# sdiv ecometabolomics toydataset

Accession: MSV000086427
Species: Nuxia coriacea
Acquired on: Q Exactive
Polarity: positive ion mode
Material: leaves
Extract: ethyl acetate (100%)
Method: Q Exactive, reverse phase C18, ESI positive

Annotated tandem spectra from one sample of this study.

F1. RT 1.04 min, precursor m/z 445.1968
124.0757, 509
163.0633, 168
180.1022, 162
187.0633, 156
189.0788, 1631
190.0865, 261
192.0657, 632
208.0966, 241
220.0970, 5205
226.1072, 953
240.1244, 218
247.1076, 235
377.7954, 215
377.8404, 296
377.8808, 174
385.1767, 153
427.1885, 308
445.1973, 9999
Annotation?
Ion C23H29N2O7+, likely [M+H]+ of C23H28N2O7; structure open.
Peak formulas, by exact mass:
  445.1973 C23H29N2O7+ precursor
  427.1885 C23H27N2O6+ loss of H2O
  247.1076 C13H15N2O3+
  240.1244 C12H18NO4+
  226.1072 C11H16NO4+
  220.0970 C12H14NO3+
  208.0966 C11H14NO3+
  192.0657 C10H10NO3+
  190.0865 C11H12NO2+
  189.0788 C11H11NO2+•
  124.0757 C7H10NO+

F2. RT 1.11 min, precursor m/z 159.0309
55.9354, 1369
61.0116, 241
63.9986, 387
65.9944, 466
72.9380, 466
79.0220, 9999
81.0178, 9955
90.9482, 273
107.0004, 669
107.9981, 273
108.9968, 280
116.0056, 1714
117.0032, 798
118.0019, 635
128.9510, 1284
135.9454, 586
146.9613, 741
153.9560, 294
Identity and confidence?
Not annotated.

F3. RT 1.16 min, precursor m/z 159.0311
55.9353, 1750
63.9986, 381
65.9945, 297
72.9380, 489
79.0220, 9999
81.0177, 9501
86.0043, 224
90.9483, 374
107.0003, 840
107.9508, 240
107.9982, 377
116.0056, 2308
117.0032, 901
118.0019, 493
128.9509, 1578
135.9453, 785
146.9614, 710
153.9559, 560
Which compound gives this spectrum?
No annotation.

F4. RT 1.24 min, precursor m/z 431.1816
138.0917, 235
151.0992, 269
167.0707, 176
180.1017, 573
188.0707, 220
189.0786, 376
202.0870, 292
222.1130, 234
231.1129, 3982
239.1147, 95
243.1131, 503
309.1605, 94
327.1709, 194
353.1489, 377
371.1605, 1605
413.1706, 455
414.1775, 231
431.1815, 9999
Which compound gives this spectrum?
Ion C22H27N2O7+, likely [M+H]+ of C22H26N2O7; structure open.
Peak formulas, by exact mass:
  431.1815 C22H27N2O7+ precursor
  413.1706 C22H25N2O6+ loss of H2O
  371.1605 C20H23N2O5+ loss of C2H4O2
  327.1709 C19H23N2O3+
  243.1131 C14H15N2O2+
  231.1129 C13H15N2O2+
  222.1130 C12H16NO3+
  202.0870 C12H12NO2+
  188.0707 C11H10NO2+
  180.1017 C10H14NO2+
  167.0707 C9H11O3+
  138.0917 C8H12NO+

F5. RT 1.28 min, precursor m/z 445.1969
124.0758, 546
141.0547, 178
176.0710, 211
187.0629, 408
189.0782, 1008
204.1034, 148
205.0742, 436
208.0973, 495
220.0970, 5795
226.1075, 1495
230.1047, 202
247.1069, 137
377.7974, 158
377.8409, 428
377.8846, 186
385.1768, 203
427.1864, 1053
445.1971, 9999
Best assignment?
Ion C23H29N2O7+, likely [M+H]+ of C23H28N2O7; structure open. Class: Indoles and derivatives.
Peak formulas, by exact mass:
  445.1971 C23H29N2O7+ precursor
  427.1864 C23H27N2O6+ loss of H2O
  226.1075 C11H16NO4+
  220.0970 C12H14NO3+
  208.0973 C11H14NO3+
  189.0782 C11H11NO2+•
  124.0758 C7H10NO+

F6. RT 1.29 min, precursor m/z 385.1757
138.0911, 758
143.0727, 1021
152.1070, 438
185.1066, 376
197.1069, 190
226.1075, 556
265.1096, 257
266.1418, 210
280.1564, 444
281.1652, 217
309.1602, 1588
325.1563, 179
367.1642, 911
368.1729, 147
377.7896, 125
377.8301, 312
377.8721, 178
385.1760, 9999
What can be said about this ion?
Ion C21H25N2O5+, likely [M+H]+ of C21H24N2O5; structure open.
Peak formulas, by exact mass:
  385.1760 C21H25N2O5+ precursor
  325.1563 C19H21N2O3+ loss of C2H4O2
  309.1602 C19H21N2O2+ loss of C2H4O3
  281.1652 C18H21N2O+
  280.1564 C15H22NO4+
  266.1418 C17H18N2O+•
  265.1096 C14H17O5+
  226.1075 C11H16NO4+
  152.1070 C9H14NO+
  143.0727 C10H9N+•
  138.0911 C8H12NO+

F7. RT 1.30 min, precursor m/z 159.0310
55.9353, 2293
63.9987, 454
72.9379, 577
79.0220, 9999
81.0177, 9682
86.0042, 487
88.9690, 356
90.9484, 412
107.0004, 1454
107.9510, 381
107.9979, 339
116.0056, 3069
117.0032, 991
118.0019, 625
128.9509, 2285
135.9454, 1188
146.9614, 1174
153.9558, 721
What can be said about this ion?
No confident match or formula.

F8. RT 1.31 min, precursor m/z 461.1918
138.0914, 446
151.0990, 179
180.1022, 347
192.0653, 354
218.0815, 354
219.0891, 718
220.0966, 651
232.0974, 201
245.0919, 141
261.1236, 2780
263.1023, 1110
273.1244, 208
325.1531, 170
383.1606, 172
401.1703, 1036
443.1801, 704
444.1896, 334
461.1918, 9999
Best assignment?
Ion C23H29N2O8+, likely [M+H]+ of C23H28N2O8; structure open. Class: Indoles and derivatives.
Peak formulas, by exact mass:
  461.1918 C23H29N2O8+ precursor
  444.1896 C23H28N2O7+•
  401.1703 C21H25N2O6+ loss of C2H4O2
  383.1606 C21H23N2O5+ loss of C2H6O3
  273.1244 C15H17N2O3+
  263.1023 C13H15N2O4+
  261.1236 C14H17N2O3+
  245.0919 C13H13N2O3+
  232.0974 C13H14NO3+
  220.0966 C12H14NO3+
  219.0891 C12H13NO3+•
  218.0815 C12H12NO3+
  192.0653 C10H10NO3+
  180.1022 C10H14NO2+
  138.0914 C8H12NO+

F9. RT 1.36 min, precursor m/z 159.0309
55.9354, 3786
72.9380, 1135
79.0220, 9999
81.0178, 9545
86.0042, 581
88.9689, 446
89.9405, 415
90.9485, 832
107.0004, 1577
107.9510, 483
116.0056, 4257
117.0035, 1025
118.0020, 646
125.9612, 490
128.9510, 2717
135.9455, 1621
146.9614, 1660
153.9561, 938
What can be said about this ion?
Not annotated.

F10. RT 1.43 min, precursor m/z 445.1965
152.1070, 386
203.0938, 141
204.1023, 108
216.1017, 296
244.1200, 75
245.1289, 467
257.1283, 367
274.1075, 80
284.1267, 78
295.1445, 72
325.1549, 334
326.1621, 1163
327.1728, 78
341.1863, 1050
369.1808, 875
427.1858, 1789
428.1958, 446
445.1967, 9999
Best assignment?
Composition C23H29N2O7+; not identified further.
Peak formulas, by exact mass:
  445.1967 C23H29N2O7+ precursor
  428.1958 C23H28N2O6+•
  427.1858 C23H27N2O6+ loss of H2O
  369.1808 C21H25N2O4+ loss of C2H4O3
  341.1863 C20H25N2O3+
  327.1728 C19H23N2O3+
  326.1621 C16H24NO6+
  325.1549 C19H21N2O3+
  295.1445 C18H19N2O2+
  274.1075 C15H16NO4+
  257.1283 C15H17N2O2+
  245.1289 C14H17N2O2+
  244.1200 C11H18NO5+
  216.1017 C13H14NO2+
  204.1023 C12H14NO2+
  152.1070 C9H14NO+

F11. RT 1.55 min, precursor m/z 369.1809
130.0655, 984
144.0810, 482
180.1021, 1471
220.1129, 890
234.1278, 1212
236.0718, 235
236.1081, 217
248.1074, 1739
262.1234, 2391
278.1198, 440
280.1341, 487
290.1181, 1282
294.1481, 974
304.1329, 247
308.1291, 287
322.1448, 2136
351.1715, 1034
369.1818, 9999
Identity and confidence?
[M+H]+ of C21H24N2O4; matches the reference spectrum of CC=C1C[N+](C)([O-])C2Cc3c([nH]c4ccccc34)C(=O)CC1C2C(=O)OC.
Peak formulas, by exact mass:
  369.1818 C21H25N2O4+ precursor
  351.1715 C21H23N2O3+ loss of H2O
  322.1448 C20H20NO3+ loss of CH5NO
  308.1291 C19H18NO3+ loss of C2H7NO
  304.1329 C20H18NO2+ loss of CH7NO2
  290.1181 C19H16NO2+ loss of C2H9NO2
  280.1341 C18H18NO2+ loss of C3H7NO2
  278.1198 C18H16NO2+ loss of C3H9NO2
  262.1234 C18H16NO+
  248.1074 C17H14NO+
  236.1081 C16H14NO+
  236.0718 C15H10NO2+
  234.1278 C17H16N+
  220.1129 C16H14N+
  180.1021 C10H14NO2+
  144.0810 C10H10N+
  130.0655 C9H8N+ indolylmethyl (quinolinium)

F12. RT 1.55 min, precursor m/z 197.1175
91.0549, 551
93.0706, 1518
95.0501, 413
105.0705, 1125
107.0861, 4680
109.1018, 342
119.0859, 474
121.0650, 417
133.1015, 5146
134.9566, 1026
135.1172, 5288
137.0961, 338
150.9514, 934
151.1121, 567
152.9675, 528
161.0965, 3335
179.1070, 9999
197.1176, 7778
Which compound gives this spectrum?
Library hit: Loliolide; C11H16O3; [M+H]+; CC1(C)CC(O)CC2(C)OC(=O)C=C12. Class: Benzofurans.
Peak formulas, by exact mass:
  197.1176 C11H17O3+ precursor
  179.1070 C11H15O2+ loss of H2O
  161.0965 C11H13O+ loss of 2 H2O
  151.1121 C10H15O+ loss of CH2O2
  137.0961 C9H13O+ loss of C2H4O2
  135.1172 C10H15+ loss of CH2O3
  133.1015 C10H13+ loss of CH2O2 + H2O
  121.0650 C8H9O+ loss of C3H8O2
  119.0859 C9H11+ loss of C2H6O3
  109.1018 C8H13+ loss of C3H4O3
  107.0861 C8H11+ loss of C3H6O3
  105.0705 C8H9+ loss of C3H8O3
  95.0501 C6H7O+
  93.0706 C7H9+
  91.0549 C7H7+

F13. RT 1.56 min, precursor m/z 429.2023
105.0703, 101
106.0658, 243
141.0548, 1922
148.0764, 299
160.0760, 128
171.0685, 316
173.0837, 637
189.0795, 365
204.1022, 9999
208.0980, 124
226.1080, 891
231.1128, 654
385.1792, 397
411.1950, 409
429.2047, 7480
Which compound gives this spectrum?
Ion C23H29N2O6+, likely [M+H]+ of C23H28N2O6; structure open.
Ranked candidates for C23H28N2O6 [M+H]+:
  COC(=O)C1=COC(C)C2CN3CCc4c([nH]c5cc(OC)c(OC)cc45)C3C(O)C12 (in silico) (0.07)
  COC(=O)C1=COC(C)C2CNCCc3c([nH]c4cc(OC)c(OC)cc34)C(=O)CC12 (0.04)
  none of these (0.89)
Peak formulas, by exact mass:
  429.2047 C23H29N2O6+ precursor
  411.1950 C23H27N2O5+ loss of H2O
  231.1128 C13H15N2O2+
  226.1080 C11H16NO4+
  204.1022 C12H14NO2+
  141.0548 C7H9O3+

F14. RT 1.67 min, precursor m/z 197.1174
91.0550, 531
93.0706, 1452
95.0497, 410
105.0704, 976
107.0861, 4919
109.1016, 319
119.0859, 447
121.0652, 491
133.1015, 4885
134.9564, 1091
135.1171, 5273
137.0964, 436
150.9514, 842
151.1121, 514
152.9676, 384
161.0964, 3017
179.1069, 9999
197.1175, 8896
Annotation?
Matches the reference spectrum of Loliolide. Formula C11H16O3, ion [M+H]+, structure CC1(C)CC(O)CC2(C)OC(=O)C=C12.
Peak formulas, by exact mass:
  197.1175 C11H17O3+ precursor
  179.1069 C11H15O2+ loss of H2O
  161.0964 C11H13O+ loss of 2 H2O
  151.1121 C10H15O+ loss of CH2O2
  137.0964 C9H13O+ loss of C2H4O2
  135.1171 C10H15+ loss of CH2O3
  133.1015 C10H13+ loss of CH2O2 + H2O
  121.0652 C8H9O+ loss of C3H8O2
  119.0859 C9H11+ loss of C2H6O3
  109.1016 C8H13+ loss of C3H4O3
  107.0861 C8H11+ loss of C3H6O3
  105.0704 C8H9+ loss of C3H8O3
  95.0497 C6H7O+
  93.0706 C7H9+
  91.0550 C7H7+

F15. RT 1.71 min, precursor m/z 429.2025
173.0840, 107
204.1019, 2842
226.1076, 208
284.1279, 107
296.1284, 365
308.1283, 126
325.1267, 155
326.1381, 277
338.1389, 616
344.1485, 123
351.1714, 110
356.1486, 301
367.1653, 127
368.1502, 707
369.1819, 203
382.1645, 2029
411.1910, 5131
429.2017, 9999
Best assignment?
Ion C23H29N2O6+, likely [M+H]+ of C23H28N2O6; structure open.
Peak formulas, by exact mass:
  429.2017 C23H29N2O6+ precursor
  411.1910 C23H27N2O5+ loss of H2O
  382.1645 C22H24NO5+ loss of CH5NO
  368.1502 C21H22NO5+ loss of C2H7NO
  338.1389 C20H20NO4+ loss of C3H9NO2
  296.1284 C18H18NO3+
  226.1076 C11H16NO4+
  204.1019 C12H14NO2+

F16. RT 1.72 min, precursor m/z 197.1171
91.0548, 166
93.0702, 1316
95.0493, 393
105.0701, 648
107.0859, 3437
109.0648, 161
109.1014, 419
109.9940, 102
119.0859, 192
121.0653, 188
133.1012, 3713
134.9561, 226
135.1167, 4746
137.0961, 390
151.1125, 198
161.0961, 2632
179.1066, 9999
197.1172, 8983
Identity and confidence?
[M+H]+ of Loliolide (C11H16O3); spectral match. CC1(C)CC(O)CC2(C)OC(=O)C=C12. Compound class: Benzofurans.
Peak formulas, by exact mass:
  197.1172 C11H17O3+ precursor
  179.1066 C11H15O2+ loss of H2O
  161.0961 C11H13O+ loss of 2 H2O
  151.1125 C10H15O+ loss of CH2O2
  137.0961 C9H13O+ loss of C2H4O2
  135.1167 C10H15+ loss of CH2O3
  133.1012 C10H13+ loss of CH2O2 + H2O
  121.0653 C8H9O+ loss of C3H8O2
  119.0859 C9H11+ loss of C2H6O3
  109.1014 C8H13+ loss of C3H4O3
  109.0648 C7H9O+ loss of C4H8O2
  107.0859 C8H11+ loss of C3H6O3
  105.0701 C8H9+ loss of C3H8O3
  95.0493 C6H7O+
  93.0702 C7H9+
  91.0548 C7H7+

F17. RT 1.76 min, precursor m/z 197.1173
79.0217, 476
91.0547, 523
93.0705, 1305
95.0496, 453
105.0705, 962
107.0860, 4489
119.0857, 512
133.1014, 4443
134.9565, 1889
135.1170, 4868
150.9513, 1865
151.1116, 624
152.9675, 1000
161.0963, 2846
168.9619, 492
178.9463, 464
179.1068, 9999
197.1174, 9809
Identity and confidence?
[M+H]+, C11H16O3, CC1(C)CC(O)CC2(C)OC(=O)C=C12, Loliolide [level 2].
Peak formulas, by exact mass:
  197.1174 C11H17O3+ precursor
  179.1068 C11H15O2+ loss of H2O
  161.0963 C11H13O+ loss of 2 H2O
  151.1116 C10H15O+ loss of CH2O2
  135.1170 C10H15+ loss of CH2O3
  133.1014 C10H13+ loss of CH2O2 + H2O
  119.0857 C9H11+ loss of C2H6O3
  107.0860 C8H11+ loss of C3H6O3
  105.0705 C8H9+ loss of C3H8O3
  95.0496 C6H7O+
  93.0705 C7H9+
  91.0547 C7H7+

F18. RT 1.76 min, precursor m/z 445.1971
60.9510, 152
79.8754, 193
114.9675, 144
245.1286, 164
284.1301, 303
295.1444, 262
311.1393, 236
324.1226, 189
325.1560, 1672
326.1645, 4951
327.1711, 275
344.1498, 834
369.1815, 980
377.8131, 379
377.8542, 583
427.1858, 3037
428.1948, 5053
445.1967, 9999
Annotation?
Ion C23H29N2O7+, likely [M+H]+ of C23H28N2O7; structure open.
Ranked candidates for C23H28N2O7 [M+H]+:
  COC(=O)N1c2c(O)cccc2C23CC[N+]4([O-])CCCC5(CCC12C(O)(C(=O)OC)C5)C34 (in silico) (0.12)
  COC(=O)N1c2ccc(O)cc2C23CC[N+]4([O-])CCCC5(CCC12C(O)(C(=O)OC)C5)C34 (in silico) (0.04)
  none of these (0.84)
Peak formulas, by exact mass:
  445.1967 C23H29N2O7+ precursor
  428.1948 C23H28N2O6+•
  427.1858 C23H27N2O6+ loss of H2O
  369.1815 C21H25N2O4+ loss of C2H4O3
  344.1498 C19H22NO5+
  327.1711 C19H23N2O3+
  326.1645 C19H22N2O3+•
  325.1560 C19H21N2O3+
  311.1393 C18H19N2O3+
  295.1444 C18H19N2O2+
  284.1301 C17H18NO3+

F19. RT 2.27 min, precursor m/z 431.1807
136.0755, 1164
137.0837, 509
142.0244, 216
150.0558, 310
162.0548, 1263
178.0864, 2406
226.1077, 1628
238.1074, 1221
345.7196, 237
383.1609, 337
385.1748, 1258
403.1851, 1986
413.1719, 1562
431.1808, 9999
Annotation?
Ion C22H27N2O7+, likely [M+H]+ of C22H26N2O7; structure open.
Peak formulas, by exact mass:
  431.1808 C22H27N2O7+ precursor
  413.1719 C22H25N2O6+ loss of H2O
  383.1609 C21H23N2O5+ loss of CH4O2
  238.1074 C12H16NO4+
  226.1077 C11H16NO4+
  178.0864 C10H12NO2+
  162.0548 C9H8NO2+
  150.0558 C8H8NO2+
  137.0837 C8H11NO+•
  136.0755 C8H10NO+

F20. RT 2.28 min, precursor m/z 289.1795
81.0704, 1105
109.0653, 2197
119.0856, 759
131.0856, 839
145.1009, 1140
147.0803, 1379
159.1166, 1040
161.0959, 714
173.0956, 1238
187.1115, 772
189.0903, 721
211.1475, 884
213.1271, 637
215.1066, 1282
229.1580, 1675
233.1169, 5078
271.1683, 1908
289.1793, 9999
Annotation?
Composition C18H25O3+; not identified further.
Peak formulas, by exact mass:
  289.1793 C18H25O3+ precursor
  233.1169 C14H17O3+ loss of C4H8
  215.1066 C14H15O2+ loss of C4H10O
  213.1271 C15H17O+ loss of C3H8O2
  187.1115 C13H15O+
  161.0959 C11H13O+
  159.1166 C12H15+
  147.0803 C10H11O+
  145.1009 C11H13+
  131.0856 C10H11+
  119.0856 C9H11+
  109.0653 C7H9O+
  81.0704 C6H9+

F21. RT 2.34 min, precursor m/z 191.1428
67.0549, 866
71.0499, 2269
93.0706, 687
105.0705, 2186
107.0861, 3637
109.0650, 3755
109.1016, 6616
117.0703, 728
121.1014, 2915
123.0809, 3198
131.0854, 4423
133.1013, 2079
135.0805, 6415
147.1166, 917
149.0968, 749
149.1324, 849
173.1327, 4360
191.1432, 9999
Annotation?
Composition C13H19O+; not identified further.
Peak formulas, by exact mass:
  191.1432 C13H19O+ precursor
  173.1327 C13H17+ loss of H2O
  149.1324 C11H17+ loss of C2H2O
  149.0968 C10H13O+ loss of C3H6
  147.1166 C11H15+ loss of C2H4O
  135.0805 C9H11O+ loss of C4H8
  133.1013 C10H13+ loss of C3H6O
  131.0854 C10H11+ loss of C3H8O
  123.0809 C8H11O+ loss of C5H8
  121.1014 C9H13+ loss of C4H6O
  117.0703 C9H9+ loss of C4H10O
  109.1016 C8H13+ loss of C5H6O
  109.0650 C7H9O+ loss of C6H10
  107.0861 C8H11+ loss of C5H8O
  105.0705 C8H9+ loss of C5H10O
  93.0706 C7H9+ loss of C6H10O
  71.0499 C4H7O+
  67.0549 C5H7+

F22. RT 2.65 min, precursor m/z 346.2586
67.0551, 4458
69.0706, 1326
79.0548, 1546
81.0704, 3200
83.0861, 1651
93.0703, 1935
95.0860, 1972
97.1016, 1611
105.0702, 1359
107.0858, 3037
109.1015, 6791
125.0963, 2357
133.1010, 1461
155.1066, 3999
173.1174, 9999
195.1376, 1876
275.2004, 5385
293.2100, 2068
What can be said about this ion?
Ion C18H36NO5+, likely [M+NH4]+ of C18H32O5; structure open. Class: Fatty Acyls.
Peak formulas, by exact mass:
  275.2004 C18H27O2+ loss of H9NO3
  173.1174 C9H17O3+
  155.1066 C9H15O2+
  133.1010 C10H13+
  125.0963 C8H13O+
  109.1015 C8H13+
  107.0858 C8H11+
  105.0702 C8H9+
  97.1016 C7H13+
  95.0860 C7H11+
  93.0703 C7H9+
  83.0861 C6H11+
  81.0704 C6H9+
  79.0548 C6H7+
  69.0706 C5H9+
  67.0551 C5H7+

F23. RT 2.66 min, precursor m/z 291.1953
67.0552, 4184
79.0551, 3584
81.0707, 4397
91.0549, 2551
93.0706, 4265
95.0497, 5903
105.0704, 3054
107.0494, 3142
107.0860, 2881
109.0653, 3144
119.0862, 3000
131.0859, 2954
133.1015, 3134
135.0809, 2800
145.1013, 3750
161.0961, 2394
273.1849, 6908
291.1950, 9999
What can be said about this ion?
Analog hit: FA 18:3;O2 | [M+H-H2O]+ | delta -2.0157 | -H2. Ion formula C18H27O3+. The formula is firmer than the structure.
Peak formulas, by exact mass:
  291.1950 C18H27O3+ precursor
  273.1849 C18H25O2+ loss of H2O
  161.0961 C11H13O+
  145.1013 C11H13+
  135.0809 C9H11O+
  133.1015 C10H13+
  131.0859 C10H11+
  119.0862 C9H11+
  109.0653 C7H9O+
  107.0860 C8H11+
  107.0494 C7H7O+
  105.0704 C8H9+
  95.0497 C6H7O+
  93.0706 C7H9+
  91.0549 C7H7+
  81.0707 C6H9+
  79.0551 C6H7+
  67.0552 C5H7+

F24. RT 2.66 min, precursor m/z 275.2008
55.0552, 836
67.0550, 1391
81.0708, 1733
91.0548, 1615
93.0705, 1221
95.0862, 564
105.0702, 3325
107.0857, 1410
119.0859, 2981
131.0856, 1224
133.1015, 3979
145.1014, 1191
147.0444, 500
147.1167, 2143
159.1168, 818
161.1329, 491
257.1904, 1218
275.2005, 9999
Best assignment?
Composition C18H27O2+; not identified further. Class: Fatty Acyls.
Peak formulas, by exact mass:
  275.2005 C18H27O2+ precursor
  257.1904 C18H25O+ loss of H2O
  161.1329 C12H17+
  159.1168 C12H15+
  147.1167 C11H15+
  147.0444 C9H7O2+
  145.1014 C11H13+
  133.1015 C10H13+
  131.0856 C10H11+
  119.0859 C9H11+
  107.0857 C8H11+
  105.0702 C8H9+
  95.0862 C7H11+
  93.0705 C7H9+
  91.0548 C7H7+
  81.0708 C6H9+
  67.0550 C5H7+
  55.0552 C4H7+

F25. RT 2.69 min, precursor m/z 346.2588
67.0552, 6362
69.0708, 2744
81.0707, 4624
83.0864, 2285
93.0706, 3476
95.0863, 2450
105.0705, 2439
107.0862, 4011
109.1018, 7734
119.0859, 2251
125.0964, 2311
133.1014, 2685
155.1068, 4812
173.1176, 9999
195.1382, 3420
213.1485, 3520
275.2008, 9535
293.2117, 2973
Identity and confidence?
Ion C18H36NO5+, likely [M+NH4]+ of C18H32O5; structure open. Class: Fatty Acyls.
Peak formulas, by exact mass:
  293.2117 C18H29O3+ loss of 2 H2O + NH3
  275.2008 C18H27O2+ loss of H9NO3
  213.1485 C12H21O3+
  173.1176 C9H17O3+
  155.1068 C9H15O2+
  133.1014 C10H13+
  125.0964 C8H13O+
  119.0859 C9H11+
  109.1018 C8H13+
  107.0862 C8H11+
  105.0705 C8H9+
  95.0863 C7H11+
  93.0706 C7H9+
  83.0864 C6H11+
  81.0707 C6H9+
  69.0708 C5H9+
  67.0552 C5H7+

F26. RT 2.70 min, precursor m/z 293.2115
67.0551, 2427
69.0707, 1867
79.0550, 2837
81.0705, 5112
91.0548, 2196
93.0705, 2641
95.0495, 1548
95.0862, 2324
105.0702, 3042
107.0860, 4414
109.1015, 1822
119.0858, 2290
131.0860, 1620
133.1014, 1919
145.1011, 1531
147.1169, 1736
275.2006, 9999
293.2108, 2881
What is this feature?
Composition C18H29O3+; not identified further. Class: Fatty Acyls.
Peak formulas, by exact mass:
  293.2108 C18H29O3+ precursor
  275.2006 C18H27O2+ loss of H2O
  147.1169 C11H15+
  145.1011 C11H13+
  133.1014 C10H13+
  131.0860 C10H11+
  119.0858 C9H11+
  109.1015 C8H13+
  107.0860 C8H11+
  105.0702 C8H9+
  95.0862 C7H11+
  95.0495 C6H7O+
  93.0705 C7H9+
  91.0548 C7H7+
  81.0705 C6H9+
  79.0550 C6H7+
  69.0707 C5H9+
  67.0551 C5H7+

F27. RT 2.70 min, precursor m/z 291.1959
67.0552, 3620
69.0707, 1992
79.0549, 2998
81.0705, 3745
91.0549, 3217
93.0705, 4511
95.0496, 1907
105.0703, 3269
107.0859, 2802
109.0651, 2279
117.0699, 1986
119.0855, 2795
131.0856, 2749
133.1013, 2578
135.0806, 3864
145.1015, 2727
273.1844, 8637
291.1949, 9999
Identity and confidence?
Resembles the [M+H-H2O]+ spectrum of Prostaglandin A1 (CCCCCC(O)C=CC1C=CC(=O)C1CCCCCCC(=O)O, m/z 319.2268); the precursor differs by -C2H4. Ion formula C18H27O3+. Treat the relationship as a lead only.
Peak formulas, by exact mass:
  291.1949 C18H27O3+ precursor
  273.1844 C18H25O2+ loss of H2O
  145.1015 C11H13+
  135.0806 C9H11O+
  133.1013 C10H13+
  131.0856 C10H11+
  119.0855 C9H11+
  117.0699 C9H9+
  109.0651 C7H9O+
  107.0859 C8H11+
  105.0703 C8H9+
  95.0496 C6H7O+
  93.0705 C7H9+
  91.0549 C7H7+
  81.0705 C6H9+
  79.0549 C6H7+
  69.0707 C5H9+
  67.0552 C5H7+

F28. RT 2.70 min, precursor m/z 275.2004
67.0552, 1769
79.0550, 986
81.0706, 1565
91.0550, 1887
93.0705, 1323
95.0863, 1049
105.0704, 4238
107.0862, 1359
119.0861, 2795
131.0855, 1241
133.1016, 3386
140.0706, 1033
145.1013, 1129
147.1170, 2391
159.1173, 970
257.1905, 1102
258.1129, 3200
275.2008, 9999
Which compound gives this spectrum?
Composition C18H27O2+; not identified further. Class: Fatty Acyls.
Peak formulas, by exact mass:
  275.2008 C18H27O2+ precursor
  257.1905 C18H25O+ loss of H2O
  159.1173 C12H15+
  147.1170 C11H15+
  145.1013 C11H13+
  133.1016 C10H13+
  131.0855 C10H11+
  119.0861 C9H11+
  107.0862 C8H11+
  105.0704 C8H9+
  95.0863 C7H11+
  93.0705 C7H9+
  91.0550 C7H7+
  81.0706 C6H9+
  79.0550 C6H7+
  67.0552 C5H7+

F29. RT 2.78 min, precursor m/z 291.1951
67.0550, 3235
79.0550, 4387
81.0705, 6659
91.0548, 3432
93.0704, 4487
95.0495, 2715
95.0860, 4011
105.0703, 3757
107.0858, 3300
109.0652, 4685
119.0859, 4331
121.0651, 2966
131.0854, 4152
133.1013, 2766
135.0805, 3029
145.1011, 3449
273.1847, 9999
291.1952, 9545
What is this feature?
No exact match. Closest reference: FA 18:2;O3 ([M+H-2H2O]+ 293.2111), shifted by -2.0157 (-H2). That gives C18H27O3+. The formula is firmer than the structure.
Peak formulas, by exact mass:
  291.1952 C18H27O3+ precursor
  273.1847 C18H25O2+ loss of H2O
  145.1011 C11H13+
  135.0805 C9H11O+
  133.1013 C10H13+
  131.0854 C10H11+
  121.0651 C8H9O+
  119.0859 C9H11+
  109.0652 C7H9O+
  107.0858 C8H11+
  105.0703 C8H9+
  95.0860 C7H11+
  95.0495 C6H7O+
  93.0704 C7H9+
  91.0548 C7H7+
  81.0705 C6H9+
  79.0550 C6H7+
  67.0550 C5H7+
